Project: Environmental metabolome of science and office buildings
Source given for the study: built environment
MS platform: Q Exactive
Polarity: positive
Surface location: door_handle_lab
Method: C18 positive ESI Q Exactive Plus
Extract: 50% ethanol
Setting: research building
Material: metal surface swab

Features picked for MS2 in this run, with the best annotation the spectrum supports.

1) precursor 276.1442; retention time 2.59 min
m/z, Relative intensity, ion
106.0498, 100, C3H8NO3+
60.0446, 87, C2H6NO+
258.1331, 80, C12H20NO5+ (loss of H2O)
212.1279, 71, C11H18NO3+ (loss of CH2O2 + H2O)
194.1175, 51, C11H16NO2+ (loss of CH6O4)
120.0807, 40, C8H10N+
125.0960, 37, C8H13O+
166.0861, 31, C9H12NO2+
97.1011, 29, C7H13+
88.0392, 29, C3H6NO2+
89.0345, 29, 
189.1120, 28, C9H17O4+ (loss of C3H5NO2)
230.1384, 26, C11H20NO4+ (loss of CH2O2)
111.0440, 22, C6H7O2+
240.1225, 21, C12H18NO4+ (loss of 2 H2O)
231.1129, 20, 
196.1332, 19, C11H18NO2+ (loss of CH4O4)
129.0545, 18, C6H9O3+
84.0444, 17, C4H6NO+
202.0860, 16, 
61.0398, 15, 
241.1437, 15, 
85.0395, 14, 
60.0558, 13, 
159.0914, 13, 
214.1437, 13, C11H20NO3+ (loss of CH2O3)
101.0597, 12, C5H9O2+
140.1068, 12, C8H14NO+
223.1326, 11, 
55.0545, 10, C4H7+
107.0854, 10, C8H11+
83.0855, 10, C6H11+
83.0490, 9, C5H7O+
81.0698, 9, C6H9+
95.0854, 9, C7H11+
133.1012, 8, C10H13+
Which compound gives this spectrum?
C12H22NO6+; most likely C12H21NO6 as [M+H]+. No structure assigned.
Ranked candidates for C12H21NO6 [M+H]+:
O=C(O)CCCCCCCC(=O)NC(CO)C(=O)O (in silico), p=0.19
not listed, p=0.81

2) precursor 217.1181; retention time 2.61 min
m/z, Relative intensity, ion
156.1018, 100, C8H14NO2+ (loss of CH3NO2)
138.0912, 25, C8H12NO+ (loss of CH5NO3)
61.0398, 18, 
139.0753, 11, C8H11O2+ (loss of CH6N2O2)
110.0964, 9, C7H12N+
175.0965, 8, C8H15O4+ (loss of CH2N2)
83.0854, 7, C6H11+
111.0803, 6, C7H11O+
217.1201, 5, C9H17N2O4+ (precursor)
157.1048, 5, 
157.0858, 3, 
95.0855, 3, 
128.1069, 3, 
174.1123, 3, 
93.0698, 2, 
153.0909, 2, 
What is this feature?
C9H17N2O4+; most likely C9H16N2O4 as [M+H]+. No structure assigned.
Ranked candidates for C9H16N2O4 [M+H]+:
NC(=O)NC(=O)CCCCCCC(=O)O (in silico), p=0.21
not listed, p=0.79

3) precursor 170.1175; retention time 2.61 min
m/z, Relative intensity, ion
125.0959, 100, C8H13O+ (loss of CH3NO)
170.1173, 98, C9H16NO2+ (precursor)
97.1011, 96, C7H13+ (loss of C2H3NO2)
107.0854, 93, C8H11+ (loss of CH5NO2)
83.0854, 59, C6H11+ (loss of C3H5NO2)
124.1119, 56, C8H14N+ (loss of CH2O2)
135.0802, 50, C9H11O+ (loss of H2O + NH3)
142.1225, 44, C8H16NO+ (loss of CO)
79.0541, 32, C6H7+ (loss of C3H9NO2)
153.0907, 29, C9H13O2+ (loss of NH3)
55.0545, 27, C4H7+
67.0543, 26, C5H7+
93.0698, 25, C7H9+ (loss of C2H7NO2)
130.0497, 25, 
81.0698, 17, C6H9+ (loss of C3H7NO2)
84.0443, 15, C4H6NO+ (loss of C5H10O)
109.1010, 15, C8H13+ (loss of CH3NO2)
123.0803, 14, C8H11O+ (loss of CH5NO)
152.1066, 14, C9H14NO+ (loss of H2O)
86.0599, 11, C4H8NO+ (loss of C5H8O)
100.1120, 11, C6H14N+ (loss of C3H2O2)
69.0335, 11, C4H5O+
151.0752, 10, 
111.0803, 10, C7H11O+ (loss of C2H5NO)
95.0854, 9, C7H11+ (loss of C2H5NO2)
109.0647, 9, C7H9O+ (loss of C2H7NO)
89.0708, 8, 
57.0701, 8, C4H9+
125.0598, 7, C7H9O2+ (loss of C2H7N)
72.0443, 7, C3H6NO+ (loss of C6H10O)
148.0182, 7, 
69.0699, 7, C5H9+
100.0756, 7, C5H10NO+ (loss of C4H6O)
71.0491, 6, C4H7O+ (loss of C5H9NO)
83.0490, 6, C5H7O+ (loss of C4H9NO)
108.0886, 6, 
Annotation?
Ion formula C9H16NO2+; adduct and structure open.

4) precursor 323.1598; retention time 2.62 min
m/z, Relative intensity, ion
323.1601, 100, C16H23N2O5+ (precursor)
305.1496, 51, C16H21N2O4+ (loss of H2O)
121.0395, 41, C6H5N2O+
139.0501, 21, C6H7N2O2+
143.0702, 7, C7H11O3+
149.0960, 6, C10H13O+
69.0699, 5, C5H9+
70.0652, 5, C4H8N+
107.0855, 5, C8H11+
97.0647, 5, C6H9O+
125.0960, 4, C8H13O+
121.1011, 4, C9H13+
167.1064, 4, C10H15O2+
93.0699, 4, C7H9+
120.0807, 3, C8H10N+
125.0597, 3, C7H9O2+
72.0808, 3, C4H10N+
79.0542, 3, C6H7+
99.0441, 3, C5H7O2+
95.0492, 3, C6H7O+
223.1069, 3, C11H15N2O3+
123.0804, 3, C8H11O+
306.1710, 3, 
304.1281, 3, 
287.1404, 3, 
61.0399, 3, 
263.1384, 3, C14H19N2O3+ (loss of C2H4O2)
304.1568, 3, 
84.0808, 3, C5H10N+
109.0647, 3, C7H9O+
81.0698, 3, C6H9+
235.1056, 3, 
111.0803, 3, C7H11O+
209.1648, 3, C12H21N2O+
178.0859, 3, C10H12NO2+
166.0858, 3, C9H12NO2+
Best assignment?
C16H23N2O5+; most likely C16H22N2O5 as [M+H]+. No structure assigned.

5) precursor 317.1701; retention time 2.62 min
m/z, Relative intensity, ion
84.0807, 100, C5H10N+
128.0705, 47, C6H10NO2+
281.1498, 40, C14H21N2O4+ (loss of 2 H2O)
317.1723, 31, C14H25N2O6+ (precursor)
299.1617, 28, 
114.0549, 26, C5H8NO2+
254.1750, 24, 
112.0756, 22, C6H10NO+
167.1065, 18, C10H15O2+
130.0862, 16, C6H12NO2+
86.0599, 14, C4H8NO+
70.0651, 14, C4H8N+
126.0913, 14, C7H12NO+
84.0443, 13, C4H6NO+
221.1163, 13, C13H17O3+ (loss of CH8N2O3)
107.0855, 13, C8H11+
239.1260, 12, 
149.0596, 12, C9H9O2+
116.0705, 12, C5H10NO2+
256.1538, 11, C13H22NO4+ (loss of CH3NO2)
95.0490, 11, C6H7O+
98.0600, 11, C5H8NO+
132.0654, 11, C5H10NO3+
85.0647, 11, C5H9O+
109.0648, 11, C7H9O+
158.1174, 10, C8H16NO2+
61.0399, 10, 
149.0960, 10, C10H13O+
120.0807, 9, C8H10N+
81.0699, 9, C6H9+
130.0498, 9, C5H8NO3+
258.1703, 9, C13H24NO4+ (loss of CHNO2)
99.0440, 9, C5H7O2+
150.0631, 9, 
170.1173, 9, C9H16NO2+
111.0440, 9, C6H7O2+
Identity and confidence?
C14H25N2O6+; most likely C14H24N2O6 as [M+H]+. No structure assigned.

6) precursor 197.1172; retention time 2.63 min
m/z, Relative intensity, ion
137.0960, 100, C9H13O+ (loss of C2H4O2)
154.1224, 56, 
179.1062, 51, C11H15O2+ (loss of H2O)
153.0909, 42, C9H13O2+ (loss of C2H4O)
93.0698, 41, C7H9+
119.0854, 40, C9H11+ (loss of C2H6O3)
109.1011, 34, C8H13+ (loss of C3H4O3)
151.1116, 29, C10H15O+ (loss of CH2O2)
95.0854, 29, C7H11+
133.1011, 25, C10H13+ (loss of CH2O2 + H2O)
197.1162, 24, C11H17O3+ (precursor)
109.0647, 24, C7H9O+ (loss of C4H8O2)
95.0490, 21, C6H7O+
161.0959, 20, C11H13O+ (loss of 2 H2O)
151.0751, 19, C9H11O2+ (loss of C2H6O)
123.0803, 18, C8H11O+ (loss of C3H6O2)
152.1065, 18, 
179.0696, 18, 
67.0543, 17, C5H7+
81.0698, 17, C6H9+
137.0600, 16, C8H9O2+ (loss of C3H8O)
107.0854, 16, C8H11+ (loss of C3H6O3)
180.1004, 16, 
125.0596, 15, C7H9O2+ (loss of C4H8O)
136.1120, 15, 
139.0756, 14, C8H11O2+ (loss of C3H6O)
105.0698, 13, C8H9+ (loss of C3H8O3)
111.0804, 13, C7H11O+ (loss of C4H6O2)
121.0647, 12, C8H9O+ (loss of C3H8O2)
91.0541, 12, C7H7+
151.0390, 12, 
69.0699, 12, C5H9+
97.0647, 12, C6H9O+
56.0497, 12, 
99.0440, 11, C5H7O2+ (loss of C6H10O)
180.1376, 10, 
What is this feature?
Ion formula C11H17O3+; adduct and structure open.

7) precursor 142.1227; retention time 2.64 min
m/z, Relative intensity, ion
142.1225, 100, C8H16NO+ (precursor)
97.1011, 93, C7H13+ (loss of CH3NO)
125.0960, 75, C8H13O+ (loss of NH3)
83.0854, 69, C6H11+ (loss of C2H5NO)
97.0648, 43, C6H9O+ (loss of C2H7N)
55.0545, 35, C4H7+ (loss of C4H9NO)
71.0491, 33, C4H7O+ (loss of C4H9N)
107.0854, 29, C8H11+ (loss of H2O + NH3)
125.0232, 27, 
87.0440, 26, 
120.0235, 24, 
95.0855, 24, C7H11+ (loss of CH5NO)
83.0490, 21, C5H7O+ (loss of C3H9N)
100.1120, 18, C6H14N+ (loss of C2H2O)
85.0647, 18, C5H9O+ (loss of C3H7N)
81.0698, 17, C6H9+ (loss of C2H7NO)
69.0699, 16, C5H9+ (loss of C3H7NO)
69.0335, 15, C4H5O+ (loss of C4H11N)
86.0600, 15, C4H8NO+ (loss of C4H8)
57.0701, 13, C4H9+ (loss of C4H7NO)
125.0596, 13, 
79.0542, 11, C6H7+ (loss of C2H9NO)
96.0887, 10, 
100.0757, 9, C5H10NO+ (loss of C3H6)
67.0543, 8, C5H7+ (loss of C3H9NO)
73.0647, 7, C4H9O+ (loss of C4H7N)
98.0682, 6, 
55.0181, 6, C3H3O+ (loss of C5H13N)
96.0443, 5, 
97.0284, 5, 
100.0505, 5, 
98.1045, 5, 
61.0398, 5, 
124.1120, 5, C8H14N+ (loss of H2O)
113.9635, 4, 
115.0753, 4, 
What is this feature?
Tentative composition C8H16NO+. Possibly formed in the source. Co-elutes with 3, which gives this ion as a fragment: possibly formed in the source.

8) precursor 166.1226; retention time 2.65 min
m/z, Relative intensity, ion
166.1224, 100, C10H16NO+ (precursor)
107.0854, 45, C8H11+ (loss of C2H5NO)
120.0807, 27, C8H10N+ (loss of C2H6O)
148.1118, 22, C10H14N+ (loss of H2O)
124.1119, 20, C8H14N+ (loss of C2H2O)
79.0542, 18, C6H7+ (loss of C4H9NO)
108.0807, 16, C7H10N+ (loss of C3H6O)
149.0959, 14, C10H13O+ (loss of NH3)
109.0647, 13, C7H9O+ (loss of C3H7N)
131.0854, 12, C10H11+ (loss of H2O + NH3)
121.1010, 10, C9H13+ (loss of CH3NO)
120.0443, 8, 
85.0647, 6, C5H9O+ (loss of C5H7N)
81.0698, 6, C6H9+ (loss of C4H7NO)
93.0698, 6, C7H9+ (loss of C3H7NO)
123.0803, 6, C8H11O+ (loss of C2H5N)
125.0959, 6, C8H13O+ (loss of C2H3N)
121.0647, 5, C8H9O+ (loss of C2H7N)
96.0807, 5, C6H10N+ (loss of C4H6O)
148.0389, 5, 
105.0698, 5, C8H9+ (loss of C2H7NO)
149.0597, 4, 
95.0854, 4, C7H11+ (loss of C3H5NO)
91.0541, 4, C7H7+ (loss of C3H9NO)
84.9596, 4, 
92.0494, 4, C6H6N+ (loss of C4H10O)
61.0398, 3, 
125.0597, 3, 
71.0491, 3, C4H7O+ (loss of C6H9N)
82.0650, 3, C5H8N+ (loss of C5H8O)
84.0807, 3, C5H10N+ (loss of C5H6O)
56.0497, 3, C3H6N+
57.0337, 2, C3H5O+
80.0494, 2, C5H6N+ (loss of C5H10O)
106.0651, 2, C7H8N+ (loss of C3H8O)
107.0491, 2, C7H7O+ (loss of C3H9N)
Best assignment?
Ion formula C10H16NO+; adduct and structure open.

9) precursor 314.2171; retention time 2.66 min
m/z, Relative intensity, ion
103.0753, 100, C5H11O2+
89.0596, 71, C4H9O2+
59.0494, 66, C3H7O+
297.1904, 61, C13H29O7+ (loss of NH3)
149.0596, 61, C9H9O2+
133.0859, 46, C6H13O3+
147.1015, 30, C7H15O3+
70.0652, 22, 
235.1314, 16, 
61.0398, 14, 
217.1219, 14, 
177.1121, 13, 
112.0756, 12, 
85.0647, 12, C5H9O+
107.0854, 12, C8H11+
95.0491, 12, C6H7O+
218.9948, 10, 
157.1009, 10, C12H13+
245.0105, 10, 
158.1171, 10, C8H16NO2+
123.0803, 10, C8H11O+
109.0647, 10, C7H9O+
105.0698, 9, C8H9+
296.1581, 9, 
252.1591, 9, 
189.1274, 9, 
95.0855, 9, C7H11+
105.0335, 9, C7H5O+
84.0807, 8, 
172.1329, 8, C9H18NO2+
93.0698, 8, C7H9+
81.0699, 8, C6H9+
155.0934, 8, 
113.0597, 8, C6H9O2+
254.1400, 8, 
99.0441, 8, C5H7O2+
Which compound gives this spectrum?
Ion formula C13H32NO7+; adduct and structure open.

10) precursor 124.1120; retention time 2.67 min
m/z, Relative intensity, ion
124.1120, 100, C8H14N+ (precursor)
79.0542, 56, C6H7+ (loss of C2H7N)
107.0854, 41, C8H11+ (loss of NH3)
81.0699, 27, C6H9+ (loss of C2H5N)
97.0648, 23, 
83.0491, 17, 
67.0543, 16, C5H7+ (loss of C3H7N)
69.0336, 13, 
95.0855, 12, C7H11+ (loss of CH3N)
55.0545, 12, C4H7+ (loss of C4H7N)
82.0651, 11, C5H8N+ (loss of C3H6)
96.0443, 10, 
97.1011, 8, C7H13+ (loss of HCN)
69.0699, 7, C5H9+ (loss of C3H5N)
95.0490, 5, 
96.0806, 5, C6H10N+ (loss of C2H4)
97.0284, 5, 
83.0854, 4, C6H11+ (loss of C2H3N)
105.0698, 4, 
96.0523, 4, 
55.0182, 4, 
96.0888, 4, 
91.0541, 4, 
80.0576, 3, 
58.0654, 3, C3H8N+ (loss of C5H6)
80.0495, 2, C5H6N+ (loss of C3H8)
107.0491, 2, 
109.0648, 2, 
97.0396, 2, 
93.0700, 2, 
112.0397, 2, 
68.0577, 2, 
68.0495, 2, 
81.0335, 2, 
111.0440, 2, 
82.0731, 2, 
What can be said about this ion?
Ion formula C8H14N+; adduct and structure open.

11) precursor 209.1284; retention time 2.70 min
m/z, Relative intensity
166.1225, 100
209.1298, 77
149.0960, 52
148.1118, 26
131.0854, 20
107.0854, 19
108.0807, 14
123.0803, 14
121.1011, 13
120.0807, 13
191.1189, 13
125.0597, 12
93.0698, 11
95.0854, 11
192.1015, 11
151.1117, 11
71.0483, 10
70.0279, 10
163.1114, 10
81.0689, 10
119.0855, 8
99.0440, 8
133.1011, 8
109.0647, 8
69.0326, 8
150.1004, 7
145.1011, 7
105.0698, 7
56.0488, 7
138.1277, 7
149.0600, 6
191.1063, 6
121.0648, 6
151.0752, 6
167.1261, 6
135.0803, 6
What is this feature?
Unassigned.

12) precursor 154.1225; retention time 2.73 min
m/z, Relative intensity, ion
154.1224, 100, C9H16NO+ (precursor)
56.0497, 45, C3H6N+ (loss of C6H10O)
109.1011, 21, C8H13+ (loss of CH3NO)
67.0543, 15, C5H7+ (loss of C4H9NO)
93.0698, 11, C7H9+ (loss of C2H7NO)
95.0491, 9, C6H7O+ (loss of C3H9N)
137.0960, 9, C9H13O+ (loss of NH3)
69.0699, 9, C5H9+ (loss of C4H7NO)
91.0542, 8, C7H7+ (loss of C2H9NO)
119.0854, 8, C9H11+ (loss of H2O + NH3)
95.0854, 8, C7H11+ (loss of C2H5NO)
125.0959, 6, C8H13O+ (loss of CH3N)
136.1119, 6, C9H14N+ (loss of H2O)
81.0698, 6, C6H9+ (loss of C3H7NO)
113.9636, 5, 
111.0803, 5, C7H11O+ (loss of C2H5N)
107.0854, 5, C8H11+ (loss of CH5NO)
109.0647, 5, C7H9O+ (loss of C2H7N)
79.0542, 4, C6H7+ (loss of C3H9NO)
131.9742, 3, 
55.0181, 3, C3H3O+ (loss of C6H13N)
55.0545, 3, C4H7+ (loss of C5H9NO)
123.0440, 3, 
70.0651, 2, C4H8N+ (loss of C5H8O)
126.0993, 2, 
137.0598, 2, 
112.0758, 2, C6H10NO+ (loss of C3H6)
71.0491, 2, C4H7O+ (loss of C5H9N)
111.1167, 2, C8H15+ (loss of HNCO)
110.0963, 2, C7H12N+ (loss of C2H4O)
68.0495, 2, 
97.0647, 2, 
126.1275, 2, 
135.0804, 2, 
72.9371, 2, 
83.0854, 1, 
Annotation?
Ion formula C9H16NO+; adduct and structure open.

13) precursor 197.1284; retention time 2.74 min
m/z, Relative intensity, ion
137.0960, 100, C9H13O+ (loss of CH4N2O)
154.1224, 67, C9H16NO+ (loss of HNCO)
197.1291, 24, C10H17N2O2+ (precursor)
109.1011, 21, C8H13+ (loss of C2H4N2O2)
67.0543, 13, C5H7+
56.0497, 8, C3H6N+
119.0854, 8, C9H11+ (loss of CH6N2O2)
93.0698, 7, C7H9+
179.1061, 6, 
180.1012, 6, C10H14NO2+ (loss of NH3)
138.0995, 6, 
95.0854, 5, C7H11+
69.0699, 5, C5H9+
153.0908, 4, C9H13O2+ (loss of CH4N2)
155.1259, 4, 
136.1120, 3, 
133.1011, 3, 
151.1116, 3, 
81.0698, 3, 
91.0541, 3, 
152.1066, 3, 
109.0648, 3, 
161.0958, 3, 
95.0490, 3, 
107.0854, 3, 
139.0754, 2, 
125.0595, 2, 
123.0803, 2, 
137.0610, 2, 
What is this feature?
Ion formula C10H17N2O2+; adduct and structure open.

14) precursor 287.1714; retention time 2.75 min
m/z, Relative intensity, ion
209.1283, 100, C11H17N2O2+ (loss of CH6N2O2)
227.1388, 55, C11H19N2O3+ (loss of CH4N2O)
184.1331, 21, C10H18NO2+
140.1069, 18, C8H14NO+
166.1225, 15, C10H16NO+
158.1174, 15, C8H16NO2+
201.1233, 12, C9H17N2O3+ (loss of C3H6N2O)
149.0959, 7, C10H13O+
70.0288, 6, C3H4NO+
210.1316, 6, 
287.1688, 5, C12H23N4O4+ (precursor)
85.0395, 4, C3H5N2O+
102.0549, 4, C4H8NO2+
123.0803, 4, 
228.1423, 3, 
172.0601, 3, 
192.1016, 3, 
70.0651, 3, 
95.0855, 3, 
106.0862, 3, 
183.1132, 3, 
113.0596, 2, 
56.0496, 2, 
Best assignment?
Level 4: C12H22N4O4 | [M+H]+.

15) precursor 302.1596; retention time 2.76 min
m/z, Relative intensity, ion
267.1220, 100, C14H19O5+ (loss of H2O + NH3)
249.1116, 33, C14H17O4+ (loss of 2 H2O + NH3)
125.0596, 23, C7H9O2+
209.1286, 17, 
285.1369, 16, 
144.1018, 15, 
130.0862, 13, 
99.0440, 12, C5H7O2+
283.1649, 12, 
112.0756, 11, 
189.1122, 11, C9H17O4+
221.1166, 11, C13H17O3+ (loss of CH7NO3)
70.0652, 10, 
125.0959, 9, C8H13O+
231.1014, 9, C14H15O3+ (loss of H9NO3)
101.0597, 9, C5H9O2+
207.1378, 9, C13H19O2+ (loss of CH5NO4)
182.1174, 8, C10H16NO2+
268.1258, 8, 
143.1067, 7, C8H15O2+
95.0855, 7, C7H11+
203.1069, 7, C13H15O2+ (loss of CH9NO4)
158.1175, 7, C8H16NO2+
284.1516, 7, 
86.0599, 7, 
81.0699, 7, C6H9+
123.0803, 7, C8H11O+
225.1471, 7, 
85.0648, 6, C5H9O+
223.1316, 6, 
228.1229, 6, C11H18NO4+ (loss of C3H6O2)
95.0491, 6, C6H7O+
97.0648, 6, C6H9O+
200.1281, 6, C10H18NO3+
109.0647, 6, C7H9O+
283.0843, 6, 
Which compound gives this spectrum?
Ion formula C14H24NO6+; adduct and structure open.

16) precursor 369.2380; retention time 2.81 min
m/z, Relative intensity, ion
172.1330, 100, C9H18NO2+
154.1225, 85, C9H16NO+
109.1011, 13, C8H13+
326.2322, 12, C18H32NO4+ (loss of HNCO)
137.0960, 8, C9H13O+
56.0497, 8, C3H6N+
351.2278, 6, C19H31N2O4+ (loss of H2O)
173.1363, 6, 
369.2378, 5, C19H33N2O5+ (precursor)
333.2166, 5, C19H29N2O3+ (loss of 2 H2O)
180.1017, 5, C10H14NO2+
155.1260, 4, 
69.0699, 4, 
119.0855, 3, 
67.0543, 3, 
70.0652, 3, 
95.0854, 3, 
93.0698, 2, 
111.1167, 2, 
351.1888, 2, 
290.2104, 2, 
Best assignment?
Tentative composition C19H33N2O5+.
Ranked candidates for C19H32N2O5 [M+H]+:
O=C(O)CC1(CNC(=O)NCC2(CC(=O)O)CCCCC2)CCCCC1, p=0.39
not listed, p=0.61

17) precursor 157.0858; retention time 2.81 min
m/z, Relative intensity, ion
83.0854, 100, C6H11+ (loss of C2H2O3)
55.0545, 45, C4H7+
69.0699, 33, C5H9+ (loss of C3H4O3)
111.0805, 11, C7H11O+ (loss of CH2O2)
86.0963, 11, 
110.0712, 10, 
97.0647, 10, C6H9O+ (loss of C2H4O2)
93.0698, 7, C7H9+ (loss of CH2O2 + H2O)
139.0753, 6, C8H11O2+ (loss of H2O)
95.0854, 6, C7H11+ (loss of CH2O3)
55.0181, 6, C3H3O+
84.0888, 5, 
157.0857, 5, C8H13O3+ (precursor)
87.0804, 4, C5H11O+ (loss of C3H2O2)
140.1068, 4, 
67.0543, 4, 
121.0646, 2, 
97.1011, 2, 
Best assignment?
Precursor ion composition C8H13O3+; no structure assigned.

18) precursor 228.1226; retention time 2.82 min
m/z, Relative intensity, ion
189.1120, 100, C9H17O4+ (loss of C2HN)
182.1174, 74, C10H16NO2+ (loss of CH2O2)
125.0960, 41, C8H13O+
209.1290, 38, 
109.1011, 37, C8H13+
169.0857, 28, C9H13O3+ (loss of C2H5NO)
200.1279, 23, C10H18NO3+ (loss of CO)
97.1011, 21, C7H13+
67.0543, 18, C5H7+
154.1225, 16, C9H16NO+ (loss of C2H2O3)
123.0803, 15, C8H11O+
171.1013, 15, C9H15O3+ (loss of C2H3NO)
166.1225, 14, C10H16NO+ (loss of CH2O3)
95.0854, 14, C7H11+
165.0908, 13, C10H13O2+ (loss of CH5NO2)
107.0854, 13, C8H11+
85.0647, 12, C5H9O+
93.0698, 12, C7H9+
184.1330, 11, C10H18NO2+ (loss of CO2)
228.1232, 11, C11H18NO4+ (precursor)
151.0752, 11, C9H11O2+ (loss of C2H7NO2)
137.0960, 11, C9H13O+ (loss of C2H5NO3)
99.0440, 11, C5H7O2+
119.0854, 11, C9H11+
149.0959, 10, C10H13O+ (loss of CH5NO3)
127.0752, 10, C7H11O2+
173.1171, 10, C9H17O3+ (loss of C2HNO)
140.1068, 10, C8H14NO+ (loss of C3H4O3)
83.0854, 10, C6H11+
172.1330, 10, C9H18NO2+ (loss of C2O2)
81.0698, 9, C6H9+
153.0909, 9, C9H13O2+ (loss of C2H5NO2)
56.0497, 8, C3H6N+
183.1015, 8, C10H15O3+ (loss of CH3NO)
210.1314, 8, 
210.1125, 7, C11H16NO3+ (loss of H2O)
Identity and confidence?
Ion formula C11H18NO4+; adduct and structure open.
